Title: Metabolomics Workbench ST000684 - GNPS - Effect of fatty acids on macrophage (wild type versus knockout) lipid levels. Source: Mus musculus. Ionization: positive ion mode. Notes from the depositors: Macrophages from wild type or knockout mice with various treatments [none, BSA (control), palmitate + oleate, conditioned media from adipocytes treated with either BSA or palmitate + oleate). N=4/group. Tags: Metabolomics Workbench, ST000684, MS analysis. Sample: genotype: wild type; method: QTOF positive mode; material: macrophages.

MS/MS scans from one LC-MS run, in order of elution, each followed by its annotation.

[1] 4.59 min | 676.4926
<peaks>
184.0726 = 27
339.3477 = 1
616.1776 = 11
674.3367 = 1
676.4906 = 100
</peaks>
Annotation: Likely formula C36H70NO8P ([M+H]+, ion C36H71NO8P+). Likely class: Glycerophospholipids.
Fragment ions: 676.4906 = C36H71NO8P+ precursor; 184.0726 = C5H15NO4P+

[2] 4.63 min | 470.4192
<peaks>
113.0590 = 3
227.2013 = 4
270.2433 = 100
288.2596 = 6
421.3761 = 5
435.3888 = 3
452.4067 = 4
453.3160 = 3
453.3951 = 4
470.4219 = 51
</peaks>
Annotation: Likely formula C28H55NO4 ([M+H]+, ion C28H56NO4+). Likely class: Fatty Acyls.
Fragment ions: 470.4219 = C28H56NO4+ precursor; 453.3951 = C28H53O4+ (NH3 lost); 270.2433 = C16H32NO2+
Possible structures for C28H55NO4 [M+H]+ (probability): 2-[dodecanoyl(2-hydroxyethyl)amino]ethyl dodecanoate, CCCCCCCCCCCC(=O)OCCN(CCO)C(=O)CCCCCCCCCCC: 0.43; 2-(2-dodecanoyloxyethylamino)ethyl dodecanoate, CCCCCCCCCCCC(=O)OCCNCCOC(=O)CCCCCCCCCCC: 0.08; not listed: 0.49

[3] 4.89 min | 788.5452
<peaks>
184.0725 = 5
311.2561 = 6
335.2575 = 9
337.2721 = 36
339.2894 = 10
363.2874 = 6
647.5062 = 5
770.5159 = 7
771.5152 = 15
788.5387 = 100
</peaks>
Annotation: Likely formula C42H75O10P ([M+NH4]+, ion C42H79NO10P+).
Fragment ions: 788.5387 = C42H79NO10P+ precursor; 771.5152 = C42H76O10P+ (NH3 lost); 363.2874 = C23H39O3+; 339.2894 = C21H39O3+; 337.2721 = C21H37O3+; 335.2575 = C21H35O3+; 311.2561 = C19H35O3+; 184.0725 = C5H15NO4P+

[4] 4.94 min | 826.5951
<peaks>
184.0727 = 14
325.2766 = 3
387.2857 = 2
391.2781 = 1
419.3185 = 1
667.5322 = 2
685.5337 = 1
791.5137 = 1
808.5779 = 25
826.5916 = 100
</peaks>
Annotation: Not annotated.

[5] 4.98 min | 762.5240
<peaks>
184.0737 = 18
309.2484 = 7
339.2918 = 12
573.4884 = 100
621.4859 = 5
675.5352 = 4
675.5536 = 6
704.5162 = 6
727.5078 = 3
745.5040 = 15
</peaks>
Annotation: PG 34:3, C40H73O10P, [M+NH4]+; phosphatidylglycerol (or its isomer BMP) by its class-specific fragments.
Fragment ions: 745.5040 = C40H74O10P+ (NH3 lost); 621.4859 = C34H70O7P+; 573.4884 = C37H65O4+; 339.2918 = C24H37N+•

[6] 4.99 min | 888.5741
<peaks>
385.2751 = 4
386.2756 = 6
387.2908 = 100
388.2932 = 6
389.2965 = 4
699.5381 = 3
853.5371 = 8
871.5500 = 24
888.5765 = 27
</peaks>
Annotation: The ion is C50H83NO10P+. Likely class: Glycerophospholipids.
Fragment ions: 888.5765 = C50H83NO10P+ precursor; 871.5500 = C50H80O10P+ (NH3 lost); 853.5371 = C50H78O9P+ (H2O + NH3 lost)

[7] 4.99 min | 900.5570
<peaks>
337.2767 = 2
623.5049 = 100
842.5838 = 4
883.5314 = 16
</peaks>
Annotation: The ion is C47H83NO13P+.
Fragment ions: 883.5314 = C47H80O13P+ (NH3 lost)

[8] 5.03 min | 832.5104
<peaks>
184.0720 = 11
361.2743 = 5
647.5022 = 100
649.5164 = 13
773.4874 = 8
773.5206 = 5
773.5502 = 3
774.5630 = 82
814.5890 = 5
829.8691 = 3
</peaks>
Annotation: phosphatidylserine; PS 40:8; C46H74NO10P; [M+H]+.
Fragment ions: 649.5164 = C43H69O4+; 361.2743 = C23H37O3+

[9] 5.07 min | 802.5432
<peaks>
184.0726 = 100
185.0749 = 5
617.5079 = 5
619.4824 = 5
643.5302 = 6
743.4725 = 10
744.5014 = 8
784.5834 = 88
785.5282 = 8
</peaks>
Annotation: PC 38:8, C46H76NO8P, [M+H]+; phosphatidylcholine by its class-specific fragments. Only the total of carbons and double bonds is known.
Fragment ions: 643.5302 = C41H71O5+; 619.4824 = C38H68O4P+; 184.0726 = C5H15NO4P+

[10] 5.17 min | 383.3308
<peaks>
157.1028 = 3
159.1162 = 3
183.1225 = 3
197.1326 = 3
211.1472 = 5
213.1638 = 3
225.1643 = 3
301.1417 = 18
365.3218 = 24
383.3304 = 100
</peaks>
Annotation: The ion is C27H43O+. Likely class: Steroids and steroid derivatives.
Fragment ions: 383.3304 = C27H43O+ precursor; 365.3218 = C27H41+ (H2O lost); 225.1643 = C17H21+; 213.1638 = C16H21+; 211.1472 = C16H19+; 197.1326 = C15H17+; 159.1162 = C12H15+
Possible structures (probability): CC(C)CCCC(C)C1CC=C2C3=C(CCC21C)C1(C)CCC(O)CC1=CC3 as [M+H]+: 0.14; Cholesta-5,7-diene-1,3-diol, CC(C)CCCC(C)C1CCC2C3=CC=C4CC(O)CC(O)C4(C)C3CCC21C as [M+H-H2O]+: 0.04; 7alpha,12alpha-dihydroxy-5beta-cholestan-3-one, CC(C)CCCC(C)C1CCC2C3C(O)CC4CC(=O)CCC4(C)C3CC(O)C12C as [M+H-2H2O]+: 0.03; not listed: 0.79

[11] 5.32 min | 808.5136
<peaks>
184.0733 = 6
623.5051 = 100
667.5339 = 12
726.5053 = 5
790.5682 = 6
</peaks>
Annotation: [M+H]+ of PS 38:6, C44H74NO10P (rule-based lipid annotation).
Fragment ions: 726.5053 = C40H73NO8P+ (C4H2O2 lost)

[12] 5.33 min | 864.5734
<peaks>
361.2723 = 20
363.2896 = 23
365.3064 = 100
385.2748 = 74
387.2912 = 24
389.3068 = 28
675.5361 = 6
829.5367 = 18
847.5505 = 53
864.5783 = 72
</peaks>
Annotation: The ion is C48H83NO10P+. Likely class: Glycerophospholipids.
Fragment ions: 864.5783 = C48H83NO10P+ precursor; 847.5505 = C48H80O10P+ (NH3 lost); 829.5367 = C48H78O9P+ (H2O + NH3 lost); 385.2748 = C25H37O3+; 365.3064 = C23H41O3+; 363.2896 = C23H39O3+; 361.2723 = C23H37O3+

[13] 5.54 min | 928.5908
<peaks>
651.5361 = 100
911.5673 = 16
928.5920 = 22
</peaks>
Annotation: The ion is C49H87NO13P+. Likely class: Glycerophospholipids.
Fragment ions: 928.5920 = C49H87NO13P+ precursor; 911.5673 = C49H84O13P+ (NH3 lost)

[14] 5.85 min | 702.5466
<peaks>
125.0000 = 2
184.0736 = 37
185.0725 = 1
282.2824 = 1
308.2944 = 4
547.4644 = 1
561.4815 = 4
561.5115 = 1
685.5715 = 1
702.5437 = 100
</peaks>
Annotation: The ion is C39H77NO7P+. Likely class: Glycerophospholipids.
Fragment ions: 702.5437 = C39H77NO7P+ precursor; 308.2944 = C20H38NO+; 184.0736 = C5H15NO4P+; 125.0000 = C2H6O4P+

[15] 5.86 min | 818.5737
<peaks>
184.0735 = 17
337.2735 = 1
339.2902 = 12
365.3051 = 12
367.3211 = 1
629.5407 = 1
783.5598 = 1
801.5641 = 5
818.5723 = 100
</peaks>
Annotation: Precursor ion composition C47H81NO8P+; no structure assigned.
Fragment ions: 818.5723 = C47H81NO8P+ precursor; 801.5641 = C47H80NO7P+•; 367.3211 = C23H43O3+; 365.3051 = C23H41O3+; 339.2902 = C21H39O3+; 184.0735 = C5H15NO4P+

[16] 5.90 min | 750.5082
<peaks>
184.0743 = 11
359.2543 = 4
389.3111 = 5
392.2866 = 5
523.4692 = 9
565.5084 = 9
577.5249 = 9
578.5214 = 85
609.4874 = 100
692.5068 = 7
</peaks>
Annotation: The ion is C42H73NO8P+.
Fragment ions: 609.4874 = C40H65O4+; 523.4692 = C33H63O4+; 184.0743 = C12H10NO+

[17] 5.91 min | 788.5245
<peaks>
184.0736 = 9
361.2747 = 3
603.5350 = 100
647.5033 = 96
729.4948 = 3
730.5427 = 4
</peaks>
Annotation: The ion is C45H75NO8P+. Likely class: Glycerophospholipids.
Fragment ions: 647.5033 = C43H67O4+; 603.5350 = C39H71O4+; 184.0736 = C5H15NO4P+

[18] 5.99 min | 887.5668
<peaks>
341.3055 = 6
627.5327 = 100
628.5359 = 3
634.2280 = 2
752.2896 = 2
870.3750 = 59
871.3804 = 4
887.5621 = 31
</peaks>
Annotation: Likely formula C47H83O13P ([M+H]+, ion C47H84O13P+). Likely class: Glycerophospholipids.
Fragment ions: 887.5621 = C47H84O13P+ precursor; 627.5327 = C41H71O4+; 341.3055 = C21H41O3+

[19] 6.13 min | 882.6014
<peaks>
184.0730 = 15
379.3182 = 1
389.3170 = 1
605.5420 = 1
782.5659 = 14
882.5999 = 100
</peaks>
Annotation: PC 44:10, C52H84NO8P, [M+H]+; phosphatidylcholine by its class-specific fragments.
Fragment ions: 882.5999 = C52H85NO8P+ precursor; 379.3182 = C24H43O3+; 184.0730 = C5H15NO4P+

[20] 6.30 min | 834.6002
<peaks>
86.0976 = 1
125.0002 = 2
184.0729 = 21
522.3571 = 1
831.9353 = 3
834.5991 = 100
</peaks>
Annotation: [M+H]+ of PC 40:6, C48H84NO8P (rule-based lipid annotation). Only the total of carbons and double bonds is known.
Fragment ions: 834.5991 = C48H85NO8P+ precursor; 522.3571 = C26H53NO7P+; 184.0729 = C5H15NO4P+; 125.0002 = C2H6O4P+

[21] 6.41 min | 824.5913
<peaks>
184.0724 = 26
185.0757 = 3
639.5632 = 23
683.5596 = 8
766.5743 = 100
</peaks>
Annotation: Not annotated.

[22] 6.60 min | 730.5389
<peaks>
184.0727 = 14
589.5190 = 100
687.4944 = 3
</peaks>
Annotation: The ion is C40H77NO8P+. Likely class: Glycerophospholipids.
Fragment ions: 589.5190 = C38H69O4+; 184.0727 = C5H15NO4P+

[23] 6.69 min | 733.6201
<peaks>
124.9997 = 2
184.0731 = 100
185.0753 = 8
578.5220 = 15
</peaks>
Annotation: Lipid SM 36:0;O2 (C41H85N2O6P, [M+H]+); chains and positions are not fixed.
Fragment ions: 184.0731 = C5H15NO4P+

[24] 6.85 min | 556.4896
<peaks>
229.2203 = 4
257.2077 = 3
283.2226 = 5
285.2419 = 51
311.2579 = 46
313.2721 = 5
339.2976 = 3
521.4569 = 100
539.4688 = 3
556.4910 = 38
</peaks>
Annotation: Likely formula C33H62O5 ([M+NH4]+, ion C33H66NO5+). Likely class: Glycerolipids.
Fragment ions: 556.4910 = C33H66NO5+ precursor; 521.4569 = C33H61O4+ (H2O + NH3 lost); 313.2721 = C19H37O3+; 311.2579 = C19H35O3+; 285.2419 = C17H33O3+

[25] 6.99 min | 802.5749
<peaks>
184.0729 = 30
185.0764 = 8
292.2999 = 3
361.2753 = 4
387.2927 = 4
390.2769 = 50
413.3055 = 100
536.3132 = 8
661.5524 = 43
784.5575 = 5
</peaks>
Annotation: The ion is C47H81NO7P+. Likely class: Glycerophospholipids.
Fragment ions: 536.3132 = C29H47NO6P+; 413.3055 = C27H41O3+; 184.0729 = C5H15NO4P+

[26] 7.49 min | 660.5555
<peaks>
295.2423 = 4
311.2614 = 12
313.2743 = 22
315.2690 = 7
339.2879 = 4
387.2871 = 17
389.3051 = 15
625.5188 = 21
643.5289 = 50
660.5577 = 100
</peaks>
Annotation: The ion is C41H74NO5+. Likely class: Glycerolipids.
Fragment ions: 660.5577 = C41H74NO5+ precursor; 643.5289 = C41H71O5+ (NH3 lost); 625.5188 = C41H69O4+ (H2O + NH3 lost); 389.3051 = C25H41O3+; 387.2871 = C25H39O3+; 339.2879 = C21H39O3+; 315.2690 = C22H35O+; 313.2743 = C19H37O3+; 311.2614 = C22H33N+•; 295.2423 = C22H31+

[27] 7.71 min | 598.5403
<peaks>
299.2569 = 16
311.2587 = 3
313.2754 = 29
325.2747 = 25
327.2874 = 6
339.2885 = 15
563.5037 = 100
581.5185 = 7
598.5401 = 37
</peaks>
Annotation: The ion is C36H72NO5+. Likely class: Glycerolipids.
Fragment ions: 598.5401 = C36H72NO5+ precursor; 563.5037 = C36H67O4+ (H2O + NH3 lost); 339.2885 = C21H39O3+; 327.2874 = C20H39O3+; 325.2747 = C20H37O3+; 313.2754 = C22H35N+•; 299.2569 = C18H35O3+

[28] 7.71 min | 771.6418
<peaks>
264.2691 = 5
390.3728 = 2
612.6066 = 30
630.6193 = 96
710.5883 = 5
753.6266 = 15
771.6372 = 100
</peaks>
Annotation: Likely formula C44H87N2O6P ([M+H]+, ion C44H88N2O6P+). Likely class: Organic phosphoric acids and derivatives.
Fragment ions: 771.6372 = C44H88N2O6P+ precursor; 753.6266 = C44H86N2O5P+ (H2O lost); 630.6193 = C42H80NO2+; 612.6066 = C42H78NO+; 264.2691 = C18H34N+

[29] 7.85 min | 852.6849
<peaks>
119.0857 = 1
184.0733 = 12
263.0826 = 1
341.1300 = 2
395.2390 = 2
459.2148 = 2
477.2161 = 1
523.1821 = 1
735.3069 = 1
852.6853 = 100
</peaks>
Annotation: ether phosphatidylcholine; PC O-42:4; C50H94NO7P; [M+H]+. Sum composition; the individual chains are not resolved.
Fragment ions: 852.6853 = C50H95NO7P+ precursor; 263.0826 = C14H16O3P+; 184.0733 = C5H15NO4P+; 119.0857 = C9H11+

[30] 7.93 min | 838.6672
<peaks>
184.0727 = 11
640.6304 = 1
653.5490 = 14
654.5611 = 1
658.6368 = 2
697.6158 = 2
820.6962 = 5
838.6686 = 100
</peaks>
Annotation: Formula only (level 4): ion C49H93NO7P+; adduct uncertain.
Fragment ions: 838.6686 = C49H93NO7P+ precursor; 697.6158 = C46H81O4+; 654.5611 = C39H77NO4P+; 653.5490 = C36H78O7P+; 184.0727 = C5H15NO4P+
